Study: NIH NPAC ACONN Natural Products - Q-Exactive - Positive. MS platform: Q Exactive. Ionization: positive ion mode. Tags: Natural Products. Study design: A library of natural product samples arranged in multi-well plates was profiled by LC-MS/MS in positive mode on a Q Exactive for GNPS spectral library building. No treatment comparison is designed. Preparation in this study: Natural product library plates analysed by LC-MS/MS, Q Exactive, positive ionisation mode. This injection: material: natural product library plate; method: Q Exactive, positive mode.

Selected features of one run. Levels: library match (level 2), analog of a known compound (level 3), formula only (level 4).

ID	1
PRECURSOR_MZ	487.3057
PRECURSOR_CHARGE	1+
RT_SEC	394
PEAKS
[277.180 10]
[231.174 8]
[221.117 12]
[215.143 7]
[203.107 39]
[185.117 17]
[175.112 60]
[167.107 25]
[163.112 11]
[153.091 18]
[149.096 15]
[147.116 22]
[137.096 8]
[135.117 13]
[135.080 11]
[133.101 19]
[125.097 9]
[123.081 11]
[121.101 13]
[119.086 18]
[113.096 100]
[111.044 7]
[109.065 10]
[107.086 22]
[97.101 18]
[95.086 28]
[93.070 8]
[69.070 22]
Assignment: Ion formula C29H43O6+; adduct and structure open.
Fragment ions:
  69.070 = C5H9+
  93.070 = C7H9+
  95.086 = C7H11+
  97.101 = C7H13+
  107.086 = C8H11+
  109.065 = C7H9O+
  111.044 = C6H7O2+
  113.096 = C7H13O+
  119.086 = C9H11+
  121.101 = C9H13+
  123.081 = C8H11O+
  125.097 = C8H13O+
  133.101 = C10H13+
  135.080 = C9H11O+
  135.117 = C10H15+
  137.096 = C9H13O+
  147.116 = C11H15+
  149.096 = C10H13O+
  153.091 = C9H13O2+
  163.112 = C11H15O+
  167.107 = C10H15O2+
  175.112 = C12H15O+
  185.117 = C10H17O3+
  203.107 = C13H15O2+
  215.143 = C15H19O+
  221.117 = C13H17O3+
  231.174 = C16H23O+
  277.180 = C17H25O3+

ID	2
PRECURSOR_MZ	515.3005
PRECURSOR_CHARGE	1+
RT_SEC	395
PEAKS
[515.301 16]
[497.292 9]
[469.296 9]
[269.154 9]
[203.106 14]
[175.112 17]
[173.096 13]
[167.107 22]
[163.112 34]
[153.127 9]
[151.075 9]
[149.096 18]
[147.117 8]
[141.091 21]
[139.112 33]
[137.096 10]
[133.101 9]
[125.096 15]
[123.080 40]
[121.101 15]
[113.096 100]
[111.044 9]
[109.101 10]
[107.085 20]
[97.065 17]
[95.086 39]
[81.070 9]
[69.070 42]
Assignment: Ion formula C30H43O7+; adduct and structure open. Likely class: Steroids and steroid derivatives.
Fragment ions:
  69.070 = C5H9+
  81.070 = C6H9+
  95.086 = C7H11+
  97.065 = C6H9O+
  107.085 = C8H11+
  109.101 = C8H13+
  111.044 = C6H7O2+
  113.096 = C7H13O+
  121.101 = C9H13+
  123.080 = C8H11O+
  125.096 = C8H13O+
  133.101 = C10H13+
  137.096 = C9H13O+
  139.112 = C9H15O+
  141.091 = C8H13O2+
  147.117 = C11H15+
  149.096 = C10H13O+
  151.075 = C9H11O2+
  153.127 = C10H17O+
  163.112 = C11H15O+
  167.107 = C10H15O2+
  173.096 = C12H13O+
  175.112 = C12H15O+
  269.154 = C18H21O2+
  469.296 = C29H41O5+
  515.301 = C30H43O7+ (precursor)

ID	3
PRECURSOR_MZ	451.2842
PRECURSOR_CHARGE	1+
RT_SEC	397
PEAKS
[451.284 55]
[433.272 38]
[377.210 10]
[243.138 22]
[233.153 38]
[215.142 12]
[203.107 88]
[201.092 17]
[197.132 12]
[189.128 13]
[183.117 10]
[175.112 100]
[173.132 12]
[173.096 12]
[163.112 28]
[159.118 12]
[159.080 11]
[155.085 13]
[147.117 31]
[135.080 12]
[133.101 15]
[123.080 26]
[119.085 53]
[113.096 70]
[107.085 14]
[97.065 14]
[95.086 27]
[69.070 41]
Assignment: Ion formula C29H39O4+; adduct and structure open.
Fragment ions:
  69.070 = C5H9+
  95.086 = C7H11+
  97.065 = C6H9O+
  107.085 = C8H11+
  113.096 = C7H13O+
  119.085 = C9H11+
  123.080 = C8H11O+
  133.101 = C10H13+
  135.080 = C9H11O+
  147.117 = C11H15+
  155.085 = C12H11+
  159.080 = C11H11O+
  163.112 = C11H15O+
  173.096 = C12H13O+
  173.132 = C13H17+
  175.112 = C12H15O+
  183.117 = C14H15+
  189.128 = C13H17O+
  197.132 = C15H17+
  201.092 = C13H13O2+
  203.107 = C13H15O2+
  215.142 = C15H19O+
  233.153 = C15H21O2+
  243.138 = C16H19O2+
  377.210 = C25H29O3+
  451.284 = C29H39O4+ (precursor)

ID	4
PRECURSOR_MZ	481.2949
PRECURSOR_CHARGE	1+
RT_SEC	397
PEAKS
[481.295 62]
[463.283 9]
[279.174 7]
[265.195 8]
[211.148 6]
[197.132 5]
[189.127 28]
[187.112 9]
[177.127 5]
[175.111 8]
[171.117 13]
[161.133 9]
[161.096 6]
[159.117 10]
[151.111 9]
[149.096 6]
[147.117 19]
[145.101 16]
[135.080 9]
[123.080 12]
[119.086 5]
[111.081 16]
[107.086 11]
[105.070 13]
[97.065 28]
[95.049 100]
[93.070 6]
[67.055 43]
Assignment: Ion formula C30H41O5+; adduct and structure open. Likely class: Steroids and steroid derivatives.
Fragment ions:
  67.055 = C5H7+
  93.070 = C7H9+
  95.049 = C6H7O+
  97.065 = C6H9O+
  105.070 = C8H9+
  107.086 = C8H11+
  111.081 = C7H11O+
  119.086 = C9H11+
  123.080 = C8H11O+
  135.080 = C9H11O+
  145.101 = C11H13+
  147.117 = C11H15+
  149.096 = C10H13O+
  151.111 = C10H15O+
  159.117 = C12H15+
  161.096 = C11H13O+
  161.133 = C12H17+
  171.117 = C13H15+
  175.111 = C12H15O+
  177.127 = C12H17O+
  187.112 = C13H15O+
  189.127 = C13H17O+
  197.132 = C15H17+
  211.148 = C16H19+
  265.195 = C20H25+
  279.174 = C20H23O+
  463.283 = C30H39O4+
  481.295 = C30H41O5+ (precursor)

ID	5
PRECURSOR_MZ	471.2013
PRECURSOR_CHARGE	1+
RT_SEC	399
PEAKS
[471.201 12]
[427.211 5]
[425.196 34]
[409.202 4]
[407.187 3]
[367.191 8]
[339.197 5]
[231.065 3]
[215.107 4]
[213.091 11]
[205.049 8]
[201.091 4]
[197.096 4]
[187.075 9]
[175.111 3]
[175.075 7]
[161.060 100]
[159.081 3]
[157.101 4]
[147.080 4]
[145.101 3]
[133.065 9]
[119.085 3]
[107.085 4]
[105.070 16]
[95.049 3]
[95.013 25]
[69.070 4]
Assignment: [M+H]+ of Limonin (C26H30O8); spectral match. CC1(C)OC2CC(=O)OCC23C1CC(=O)C1(C)C3CCC2(C)C(c3ccoc3)OC(=O)C3OC321. Compound class: Prenol lipids.
Fragment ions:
  69.070 = C5H9+
  95.013 = C5H3O2+
  95.049 = C6H7O+
  105.070 = C8H9+
  107.085 = C8H11+
  119.085 = C9H11+
  133.065 = C9H9O+
  145.101 = C11H13+
  147.080 = C10H11O+
  157.101 = C12H13+
  159.081 = C11H11O+
  161.060 = C10H9O2+
  175.075 = C11H11O2+
  187.075 = C12H11O2+
  197.096 = C14H13O+
  201.091 = C13H13O2+
  205.049 = C11H9O4+
  213.091 = C14H13O2+
  367.191 = C23H27O4+
  409.202 = C25H29O5+
  425.196 = C25H29O6+
  427.211 = C25H31O6+
  471.201 = C26H31O8+ (precursor)

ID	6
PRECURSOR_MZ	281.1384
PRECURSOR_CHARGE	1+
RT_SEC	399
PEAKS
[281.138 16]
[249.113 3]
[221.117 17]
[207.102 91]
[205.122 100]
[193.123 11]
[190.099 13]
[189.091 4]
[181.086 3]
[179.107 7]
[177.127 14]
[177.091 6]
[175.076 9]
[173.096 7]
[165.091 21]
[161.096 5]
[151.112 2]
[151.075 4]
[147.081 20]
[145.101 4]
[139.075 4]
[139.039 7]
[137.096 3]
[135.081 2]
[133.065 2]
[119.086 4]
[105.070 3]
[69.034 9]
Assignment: Ion formula C15H21O5+; adduct and structure open.
Fragment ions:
  69.034 = C4H5O+
  119.086 = C9H11+
  139.039 = C7H7O3+
  139.075 = C8H11O2+
  145.101 = C11H13+
  147.081 = C10H11O+
  151.075 = C9H11O2+
  161.096 = C11H13O+
  165.091 = C10H13O2+
  173.096 = C12H13O+
  175.076 = C11H11O2+
  177.091 = C11H13O2+
  177.127 = C12H17O+
  179.107 = C11H15O2+
  190.099 = C12H14O2+•
  193.123 = C12H17O2+
  205.122 = C13H17O2+
  207.102 = C12H15O3+
  221.117 = C13H17O3+
  281.138 = C15H21O5+ (precursor)

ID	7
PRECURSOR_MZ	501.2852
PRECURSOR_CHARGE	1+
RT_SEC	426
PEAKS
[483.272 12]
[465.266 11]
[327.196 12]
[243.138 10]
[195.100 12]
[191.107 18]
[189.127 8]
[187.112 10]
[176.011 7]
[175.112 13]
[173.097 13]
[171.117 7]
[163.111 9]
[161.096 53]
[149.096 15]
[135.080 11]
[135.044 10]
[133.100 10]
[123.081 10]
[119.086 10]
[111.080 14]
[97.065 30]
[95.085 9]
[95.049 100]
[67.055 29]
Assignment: Ion formula C29H41O7+; adduct and structure open. Likely class: Steroids and steroid derivatives.
Fragment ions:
  67.055 = C5H7+
  95.049 = C6H7O+
  95.085 = C7H11+
  97.065 = C6H9O+
  111.080 = C7H11O+
  119.086 = C9H11+
  123.081 = C8H11O+
  135.044 = C8H7O2+
  135.080 = C9H11O+
  149.096 = C10H13O+
  161.096 = C11H13O+
  163.111 = C11H15O+
  171.117 = C13H15+
  173.097 = C12H13O+
  175.112 = C12H15O+
  187.112 = C13H15O+
  189.127 = C13H17O+
  191.107 = C12H15O2+
  243.138 = C16H19O2+
  327.196 = C21H27O3+

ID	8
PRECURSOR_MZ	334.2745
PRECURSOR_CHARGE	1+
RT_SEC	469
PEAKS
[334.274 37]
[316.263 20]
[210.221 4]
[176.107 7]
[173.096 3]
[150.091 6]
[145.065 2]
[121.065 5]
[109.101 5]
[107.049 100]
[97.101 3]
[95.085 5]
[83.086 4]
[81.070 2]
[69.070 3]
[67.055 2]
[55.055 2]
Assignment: 4-[(E)-3-Hydroxy-8,10-dimethyl-2-(methylamino)dodec-6-enyl]phenol, C21H35NO2, [M+H]+, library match (level 2). SMILES C(=CC(C)CC(C)CC)CCC(O)C(Cc1ccc(O)cc1)NC Branching and double-bond position are not determined by this spectrum. (Benzene and substituted derivatives).
Fragment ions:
  55.055 = C4H7+
  67.055 = C5H7+
  69.070 = C5H9+
  81.070 = C6H9+
  83.086 = C6H11+
  95.085 = C7H11+
  97.101 = C7H13+
  107.049 = C7H7O+
  109.101 = C8H13+
  121.065 = C8H9O+
  145.065 = C10H9O+
  150.091 = C9H12NO+
  173.096 = C12H13O+
  176.107 = C11H14NO+
  210.221 = C14H28N+
  316.263 = C21H34NO+
  334.274 = C21H36NO2+ (precursor)

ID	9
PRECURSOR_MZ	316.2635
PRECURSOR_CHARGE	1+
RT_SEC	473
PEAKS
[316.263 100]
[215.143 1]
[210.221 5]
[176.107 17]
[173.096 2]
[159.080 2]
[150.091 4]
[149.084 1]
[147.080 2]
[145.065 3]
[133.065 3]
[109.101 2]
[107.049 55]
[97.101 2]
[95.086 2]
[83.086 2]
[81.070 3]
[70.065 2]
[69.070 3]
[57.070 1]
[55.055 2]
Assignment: Ion formula C21H34NO+; adduct and structure open. Likely class: Benzene and substituted derivatives. Co-elutes with 8, which gives this ion as a fragment: possibly formed in the source.
Fragment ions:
  69.070 = C5H9+
  81.070 = C6H9+
  107.049 = C7H7O+
  109.101 = C8H13+
  133.065 = C9H9O+
  145.065 = C10H9O+
  150.091 = C9H12NO+
  176.107 = C11H14NO+
  210.221 = C14H28N+
  316.263 = C21H34NO+ (precursor)

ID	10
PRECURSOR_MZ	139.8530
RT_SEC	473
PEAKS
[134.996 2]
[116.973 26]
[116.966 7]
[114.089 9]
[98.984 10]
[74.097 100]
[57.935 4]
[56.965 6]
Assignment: No annotation.

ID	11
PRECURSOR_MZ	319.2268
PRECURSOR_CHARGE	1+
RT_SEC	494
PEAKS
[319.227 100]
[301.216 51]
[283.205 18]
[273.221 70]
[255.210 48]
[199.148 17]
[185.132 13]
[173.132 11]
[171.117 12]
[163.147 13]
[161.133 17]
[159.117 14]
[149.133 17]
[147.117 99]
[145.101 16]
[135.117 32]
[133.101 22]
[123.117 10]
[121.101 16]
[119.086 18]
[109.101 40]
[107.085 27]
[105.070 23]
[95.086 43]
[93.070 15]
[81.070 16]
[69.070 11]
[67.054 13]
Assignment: Ion formula C20H31O3+; adduct and structure open. Likely class: Prenol lipids.
Fragment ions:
  67.054 = C5H7+
  69.070 = C5H9+
  81.070 = C6H9+
  93.070 = C7H9+
  95.086 = C7H11+
  105.070 = C8H9+
  107.085 = C8H11+
  109.101 = C8H13+
  119.086 = C9H11+
  121.101 = C9H13+
  123.117 = C9H15+
  133.101 = C10H13+
  135.117 = C10H15+
  145.101 = C11H13+
  147.117 = C11H15+
  149.133 = C11H17+
  159.117 = C12H15+
  161.133 = C12H17+
  163.147 = C12H19+
  171.117 = C13H15+
  173.132 = C13H17+
  185.132 = C14H17+
  199.148 = C15H19+
  255.210 = C19H27+
  273.221 = C19H29O+
  283.205 = C20H27O+
  301.216 = C20H29O2+
  319.227 = C20H31O3+ (precursor)

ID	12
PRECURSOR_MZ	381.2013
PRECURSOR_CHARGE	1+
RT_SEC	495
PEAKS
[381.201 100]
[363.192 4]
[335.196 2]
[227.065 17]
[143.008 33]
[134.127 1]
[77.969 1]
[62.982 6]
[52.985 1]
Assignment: Unassigned.
